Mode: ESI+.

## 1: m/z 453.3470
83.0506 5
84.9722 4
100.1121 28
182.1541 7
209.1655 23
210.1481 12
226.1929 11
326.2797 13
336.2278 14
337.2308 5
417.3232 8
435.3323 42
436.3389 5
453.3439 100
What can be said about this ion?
Composition C24H45N4O4+; not identified further. Likely class: Lactams. RT = 0.8 min.
Peaks:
100.1121 = C6H14N+
182.1541 = C11H20NO+
209.1655 = C12H21N2O+
210.1481 = C12H20NO2+
326.2797 = C18H36N3O2+
336.2278 = C18H30N3O3+
435.3323 = C24H43N4O3+
436.3389 = C24H44N4O3+•
453.3439 = precursor

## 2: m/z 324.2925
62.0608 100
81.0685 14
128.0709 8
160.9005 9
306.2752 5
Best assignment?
Fragments are those of a N-acylethanolamine. Mass fits NAE 18:2, C20H37NO2, as [M+H]+. RT = 3.8 min.
Peaks:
62.0608 = C2H8NO+
128.0709 = C6H10NO2+

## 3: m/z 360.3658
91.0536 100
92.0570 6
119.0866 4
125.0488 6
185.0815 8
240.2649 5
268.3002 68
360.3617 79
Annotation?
[M]+ of C25H46N: Cetalkonium, CCCCCCCCCCCCCCCC[N+](C)(C)Cc1ccccc1, or an isomer much like it. Likely class: Benzene and substituted derivatives. RT = 3.5 min.
Possible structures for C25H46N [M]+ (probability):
Cetalkonium, CCCCCCCCCCCCCCCC[N+](C)(C)Cc1ccccc1: 95%
not listed: 5%
Peaks:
91.0536 = C7H7+
268.3002 = C18H38N+
360.3617 = precursor

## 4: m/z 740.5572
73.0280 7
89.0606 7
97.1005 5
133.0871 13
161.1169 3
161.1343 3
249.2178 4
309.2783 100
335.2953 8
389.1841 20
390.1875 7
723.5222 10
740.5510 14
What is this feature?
C38H78NO12+; most likely C38H74O12 as [M+NH4]+. No structure assigned. Likely class: Fatty Acyls. RT = 4.1 min.
Possible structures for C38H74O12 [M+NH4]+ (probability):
CCCCCCCCC=CCCCCCCCC(=O)OCCOCCOCCOCCOCCOCCOCCOCCOCCOCCO (in silico): 19%
not listed: 81%
Peaks:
73.0280 = C3H5O2+
89.0606 = C4H9O2+
97.1005 = C7H13+
309.2783 = C20H37O2+
723.5222 = C38H75O12+
740.5510 = precursor

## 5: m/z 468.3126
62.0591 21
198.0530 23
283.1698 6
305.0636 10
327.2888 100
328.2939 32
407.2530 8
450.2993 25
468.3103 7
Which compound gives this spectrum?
lysophosphatidylethanolamine; LPE 17:0; C22H46NO7P; [M+H]+. RT = 3.9 min.
Peaks:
62.0591 = C2H8NO+
198.0530 = C5H13NO5P+
327.2888 = C20H39O3+
468.3103 = precursor

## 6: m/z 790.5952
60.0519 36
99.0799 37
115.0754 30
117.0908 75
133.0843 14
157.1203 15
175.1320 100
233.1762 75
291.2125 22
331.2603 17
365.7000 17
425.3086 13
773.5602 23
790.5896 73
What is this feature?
Composition C39H84NO14+; not identified further. Likely class: Organooxygen compounds. RT = 2.9 min.
Peaks:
99.0799 = C6H11O+
115.0754 = C6H11O2+
117.0908 = C6H13O2+
175.1320 = C9H19O3+
233.1762 = C15H23NO+•
773.5602 = C39H81O14+
790.5896 = precursor

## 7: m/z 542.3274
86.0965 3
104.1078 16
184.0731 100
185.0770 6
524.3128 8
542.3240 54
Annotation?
LPC 20:5, C28H48NO7P, [M+H]+; lysophosphatidylcholine by its class-specific fragments. RT = 3.1 min.
Peaks:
104.1078 = C5H14NO+
184.0731 = C5H15NO4P+
524.3128 = C28H47NO6P+
542.3240 = precursor

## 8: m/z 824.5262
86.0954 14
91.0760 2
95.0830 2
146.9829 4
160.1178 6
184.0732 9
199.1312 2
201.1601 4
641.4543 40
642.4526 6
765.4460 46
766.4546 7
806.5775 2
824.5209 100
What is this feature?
C46H76NNaO8P+; most likely C46H76NO8P as [M+Na]+. No structure assigned. Likely class: Glycerophospholipids. RT = 5.5 min.
Peaks:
86.0954 = C5H12N+
91.0760 = C4H11O2+
146.9829 = C4H4O4P+
765.4460 = C43H67NaO8P+
766.4546 = C43H68NaO8P+•
824.5209 = precursor

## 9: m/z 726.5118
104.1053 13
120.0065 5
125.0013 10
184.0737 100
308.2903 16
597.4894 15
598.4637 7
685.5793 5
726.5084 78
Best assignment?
phosphatidylcholine; PC 32:4; C40H72NO8P; [M+H]+. RT = 5.6 min.
Peaks:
184.0737 = C5H15NO4P+
726.5084 = precursor

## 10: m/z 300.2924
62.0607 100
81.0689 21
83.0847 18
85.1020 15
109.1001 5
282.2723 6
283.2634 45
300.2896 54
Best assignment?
Level 2: Palmitoylethanolamide | C18H37NO2 | [M+H]+ | C(C)CCCCCCCCCCCCCC(=O)NCCO Chain, branch and double-bond positions are not determined. Belongs to Organic acids and derivatives / Carboximidic acids and derivatives. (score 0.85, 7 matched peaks). RT = 4.0 min.
Peaks:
62.0607 = C2H8NO+
81.0689 = C6H9+
83.0847 = C6H11+
85.1020 = C6H13+
109.1001 = C8H13+
283.2634 = C18H35O2+
300.2896 = precursor

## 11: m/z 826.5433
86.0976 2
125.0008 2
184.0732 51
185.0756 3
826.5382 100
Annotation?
Fragments are those of a phosphatidylcholine. Mass fits PC 40:10, C48H76NO8P, as [M+H]+. RT = 5.5 min.
Peaks:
184.0732 = C5H15NO4P+
826.5382 = precursor

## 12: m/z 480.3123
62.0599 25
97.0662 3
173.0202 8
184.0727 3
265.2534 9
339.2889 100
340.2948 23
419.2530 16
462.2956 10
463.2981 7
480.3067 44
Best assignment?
lysophosphatidylethanolamine; LPE 18:1; C23H46NO7P; [M+H]+. RT = 3.7 min.
Peaks:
62.0599 = C2H8NO+
173.0202 = C3H10O6P+
339.2889 = C21H39O3+
480.3067 = precursor

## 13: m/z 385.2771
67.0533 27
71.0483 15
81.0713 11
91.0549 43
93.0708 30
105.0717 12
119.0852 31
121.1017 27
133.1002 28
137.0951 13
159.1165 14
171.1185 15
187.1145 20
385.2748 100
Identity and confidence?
Composition C25H37O3+; not identified further. RT = 5.0 min.
Possible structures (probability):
Ophiobolin K, CC(C)=CC=CC(C)C1CCC2(C)CC3C(C(=O)CC3(C)O)C(C=O)=CCC12 as [M+H]+: 14%
Ophiobolin B, CC(C)=CCCC(C)C1(O)CCC2(C)CC3C(C(=O)CC3(C)O)C(C=O)=CCC21 as [M+H-H2O]+: 6%
6-epi-3-Anhydroophiobolin B, CC(C)=CCCC(C)C1(O)CCC2(C)CC3C(C)=CC(=O)C3C(C=O)=CCC21 as [M+H]+: 4%
not listed: 76%
Peaks:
67.0533 = C5H7+
71.0483 = C4H7O+
91.0549 = C7H7+
119.0852 = C9H11+
121.1017 = C9H13+
133.1002 = C10H13+
137.0951 = C9H13O+
159.1165 = C12H15+
385.2748 = precursor

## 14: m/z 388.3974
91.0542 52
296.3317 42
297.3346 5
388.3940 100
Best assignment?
[M]+ of C27H50N: N-Benzyldimethylstearyl ammonium, CCCCCCCCCCCCCCCCCC[N+](C)(C)Cc1ccccc1, or an isomer much like it. Likely class: Benzene and substituted derivatives. RT = 4.3 min.
Possible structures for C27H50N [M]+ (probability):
N-Benzyldimethylstearyl ammonium, CCCCCCCCCCCCCCCCCC[N+](C)(C)Cc1ccccc1: 96%
not listed: 4%
Peaks:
91.0542 = C7H7+
296.3317 = C20H42N+
388.3940 = precursor

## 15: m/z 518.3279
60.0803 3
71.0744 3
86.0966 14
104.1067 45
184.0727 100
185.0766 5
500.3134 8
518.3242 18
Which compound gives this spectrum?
Level 3: LPC 18:3 | C26H48NO7P | [M+H]+. RT = 3.2 min.
Peaks:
86.0966 = C5H12N+
104.1067 = C5H14NO+
184.0727 = C5H15NO4P+
500.3134 = C26H47NO6P+
518.3242 = precursor

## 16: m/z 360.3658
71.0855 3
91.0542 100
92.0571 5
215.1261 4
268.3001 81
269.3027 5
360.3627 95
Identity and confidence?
[M]+ of C25H46N: Cetalkonium, CCCCCCCCCCCCCCCC[N+](C)(C)Cc1ccccc1, or an isomer much like it. Likely class: Benzene and substituted derivatives. RT = 4.4 min.
Possible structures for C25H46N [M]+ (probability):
Cetalkonium, CCCCCCCCCCCCCCCC[N+](C)(C)Cc1ccccc1: 96%
not listed: 4%
Peaks:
91.0542 = C7H7+
268.3001 = C18H38N+
360.3627 = precursor

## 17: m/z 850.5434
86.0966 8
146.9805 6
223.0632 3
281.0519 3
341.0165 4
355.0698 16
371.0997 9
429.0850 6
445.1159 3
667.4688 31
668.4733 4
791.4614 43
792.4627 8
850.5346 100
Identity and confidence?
C48H78NNaO8P+; most likely C48H78NO8P as [M+Na]+. No structure assigned. Likely class: Glycerophospholipids. RT = 5.7 min.
Peaks:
86.0966 = C5H12N+
355.0698 = C17H17NaO5P+
791.4614 = C45H69NaO8P+
850.5346 = precursor

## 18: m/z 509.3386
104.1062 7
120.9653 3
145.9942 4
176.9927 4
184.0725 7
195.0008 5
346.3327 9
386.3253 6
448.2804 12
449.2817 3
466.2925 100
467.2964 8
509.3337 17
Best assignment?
No confident match or formula. RT = 3.7 min

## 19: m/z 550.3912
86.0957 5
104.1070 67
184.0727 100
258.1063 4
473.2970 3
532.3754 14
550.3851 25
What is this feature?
LPC 20:1, C28H56NO7P, [M+H]+; lysophosphatidylcholine by its class-specific fragments. RT = 4.2 min.
Peaks:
86.0957 = C5H12N+
104.1070 = C5H14NO+
184.0727 = C5H15NO4P+
532.3754 = C28H55NO6P+
550.3851 = precursor

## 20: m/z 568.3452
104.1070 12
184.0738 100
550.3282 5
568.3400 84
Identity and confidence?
lysophosphatidylcholine; LPC 22:6; C30H50NO7P; [M+H]+. RT = 3.3 min.
Peaks:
104.1070 = C5H14NO+
184.0738 = C5H15NO4P+
550.3282 = C30H49NO6P+
568.3400 = precursor

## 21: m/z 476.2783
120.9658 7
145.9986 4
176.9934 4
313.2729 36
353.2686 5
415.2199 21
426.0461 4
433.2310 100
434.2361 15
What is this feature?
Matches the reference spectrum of LPE 16:0: C21H44NO7P, ion [M+Na]+. Compound class: lysophosphatidylethanolamine. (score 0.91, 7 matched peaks). RT = 3.7 min.
Peaks:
313.2729 = C19H37O3+
433.2310 = C19H39NaO7P+

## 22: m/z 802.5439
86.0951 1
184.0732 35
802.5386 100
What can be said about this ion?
Lipid: PC 38:8 (C46H76NO8P, [M+H]+). RT = 5.5 min.
Peaks:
184.0732 = C5H15NO4P+
802.5386 = precursor

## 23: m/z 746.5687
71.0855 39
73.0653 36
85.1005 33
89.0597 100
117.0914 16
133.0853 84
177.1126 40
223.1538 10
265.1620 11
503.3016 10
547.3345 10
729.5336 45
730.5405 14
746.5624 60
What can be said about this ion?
C37H80NO13+; most likely C37H76O13 as [M+NH4]+. No structure assigned. RT = 3.3 min.
Possible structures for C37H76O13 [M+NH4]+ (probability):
CCCCCCCCCCCCCOCCOCCOCCOCCOCCOCCOCCOCCOCCOCCOCCOCCO: 45%
CC(C)CCCCCCCCCCOCCOCCOCCOCCOCCOCCOCCOCCOCCOCCOCCOCCO: 7%
not listed: 48%
Peaks:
71.0855 = C5H11+
73.0653 = C4H9O+
85.1005 = C6H13+
89.0597 = C4H9O2+
117.0914 = C6H13O2+
133.0853 = C6H13O3+
177.1126 = C8H17O4+
223.1538 = C10H23O5+
729.5336 = C37H77O13+
746.5624 = precursor

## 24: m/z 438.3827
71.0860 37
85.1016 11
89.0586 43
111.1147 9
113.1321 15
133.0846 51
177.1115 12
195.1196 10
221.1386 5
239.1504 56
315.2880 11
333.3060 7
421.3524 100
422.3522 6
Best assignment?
C23H52NO6+; most likely C23H48O6 as [M+NH4]+. No structure assigned. Likely class: Organooxygen compounds. RT = 3.5 min.
Possible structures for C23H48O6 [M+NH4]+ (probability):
2-[2-[2-[2-(2-tridecoxyethoxy)ethoxy]ethoxy]ethoxy]ethanol, CCCCCCCCCCCCCOCCOCCOCCOCCOCCO: 30%
not listed: 70%
Peaks:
71.0860 = C5H11+
85.1016 = C6H13+
113.1321 = C8H17+
421.3524 = C23H49O6+

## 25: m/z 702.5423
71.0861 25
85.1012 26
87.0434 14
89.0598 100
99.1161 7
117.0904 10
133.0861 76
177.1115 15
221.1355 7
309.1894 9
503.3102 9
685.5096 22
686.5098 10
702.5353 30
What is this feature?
C35H76NO12+; most likely C35H72O12 as [M+NH4]+. No structure assigned. Likely class: Organooxygen compounds. RT = 3.3 min.
Possible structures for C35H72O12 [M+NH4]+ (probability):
CCCCCCCCCCCCCOCCOCCOCCOCCOCCOCCOCCOCCOCCOCCOCCO: 30%
CC(C)CCCCCCCCCCOCCOCCOCCOCCOCCOCCOCCOCCOCCOCCOCCO: 8%
not listed: 62%
Peaks:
71.0861 = C5H11+
85.1012 = C6H13+
87.0434 = C4H7O2+
89.0598 = C4H9O2+
99.1161 = C7H15+
117.0904 = C6H13O2+
133.0861 = C6H13O3+
177.1115 = C8H17O4+
309.1894 = C14H29O7+
685.5096 = C35H73O12+
702.5353 = precursor

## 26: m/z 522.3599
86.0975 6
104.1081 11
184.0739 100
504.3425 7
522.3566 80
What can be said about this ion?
[M+H]+ of LPC 18:1, C26H52NO7P (rule-based lipid annotation). RT = 3.6 min.
Peaks:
184.0739 = C5H15NO4P+
504.3425 = C26H51NO6P+
522.3566 = precursor

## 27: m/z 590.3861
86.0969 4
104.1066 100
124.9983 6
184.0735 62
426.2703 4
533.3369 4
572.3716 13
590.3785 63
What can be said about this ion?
C30H57NO8P+; most likely C30H56NO8P as [M+H]+. No structure assigned. Likely class: Glycerophospholipids. RT = 3.8 min.
Possible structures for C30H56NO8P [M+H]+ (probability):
CCCCCc1oc(CCCCCCCCCCC(=O)OCC(O)COP(=O)([O-])OCC[N+](C)(C)C)c(C)c1C (in silico): 14%
CCCCCc1oc(CCCCCCCCCCC(=O)OC(CO)COP(=O)([O-])OCC[N+](C)(C)C)c(C)c1C (in silico): 6%
not listed: 80%
Peaks:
86.0969 = C5H12N+
104.1066 = C5H14NO+
184.0735 = C5H15NO4P+
572.3716 = C30H55NO7P+
590.3785 = precursor

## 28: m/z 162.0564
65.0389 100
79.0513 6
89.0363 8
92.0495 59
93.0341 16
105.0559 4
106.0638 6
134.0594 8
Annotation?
Composition C9H8NO2+; not identified further. May be an in-source fragment. RT = 1.2 min.
Peaks:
65.0389 = C5H5+
92.0495 = C6H6N+
93.0341 = C6H5O+
134.0594 = C8H8NO+

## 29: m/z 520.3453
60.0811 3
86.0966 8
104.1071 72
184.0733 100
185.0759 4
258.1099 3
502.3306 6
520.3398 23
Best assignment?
[M+H]+ of LPC 18:2, C26H50NO7P (rule-based lipid annotation). RT = 3.4 min.
Peaks:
86.0966 = C5H12N+
104.1071 = C5H14NO+
184.0733 = C5H15NO4P+
520.3398 = precursor

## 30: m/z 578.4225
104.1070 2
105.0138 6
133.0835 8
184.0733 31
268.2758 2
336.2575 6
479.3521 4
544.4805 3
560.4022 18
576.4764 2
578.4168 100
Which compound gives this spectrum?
lysophosphatidylcholine; LPC 22:1; C30H60NO7P; [M+H]+. RT = 4.8 min.
Peaks:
104.1070 = C5H14NO+
184.0733 = C5H15NO4P+
479.3521 = C28H50NO3P+•
578.4168 = precursor

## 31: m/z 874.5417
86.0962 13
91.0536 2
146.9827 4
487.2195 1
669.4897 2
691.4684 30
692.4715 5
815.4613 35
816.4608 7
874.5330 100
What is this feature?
Lipid PC 42:11 (C50H78NO8P, [M+Na]+); chains and positions are not fixed. RT = 5.6 min.
Peaks:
86.0962 = C5H12N+
91.0536 = C7H7+
815.4613 = C47H69NaO8P+
874.5330 = precursor

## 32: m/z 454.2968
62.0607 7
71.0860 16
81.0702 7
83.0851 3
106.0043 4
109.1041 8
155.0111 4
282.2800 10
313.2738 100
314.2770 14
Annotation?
Lipid: LPE 16:0 (C21H44NO7P, [M+H]+). RT = 3.6 min.
Peaks:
62.0607 = C2H8NO+
71.0860 = C5H11+
81.0702 = C6H9+
313.2738 = C19H37O3+

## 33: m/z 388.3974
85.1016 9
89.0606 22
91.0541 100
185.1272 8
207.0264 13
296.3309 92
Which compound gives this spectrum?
[M]+ of C27H50N: N-Benzyldimethylstearyl ammonium, CCCCCCCCCCCCCCCCCC[N+](C)(C)Cc1ccccc1, or an isomer much like it. Likely class: Benzene and substituted derivatives. RT = 3.2 min.
Possible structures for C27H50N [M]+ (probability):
N-Benzyldimethylstearyl ammonium, CCCCCCCCCCCCCCCCCC[N+](C)(C)Cc1ccccc1: 93%
not listed: 7%
Peaks:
85.1016 = C6H13+
91.0541 = C7H7+
296.3309 = C20H42N+

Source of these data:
MS platform: 6560 Q-TOF LC/MS
Study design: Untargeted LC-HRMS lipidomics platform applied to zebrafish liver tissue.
Run type: pooled QC
Data set: Lipidomics of zebrafish liver tissues
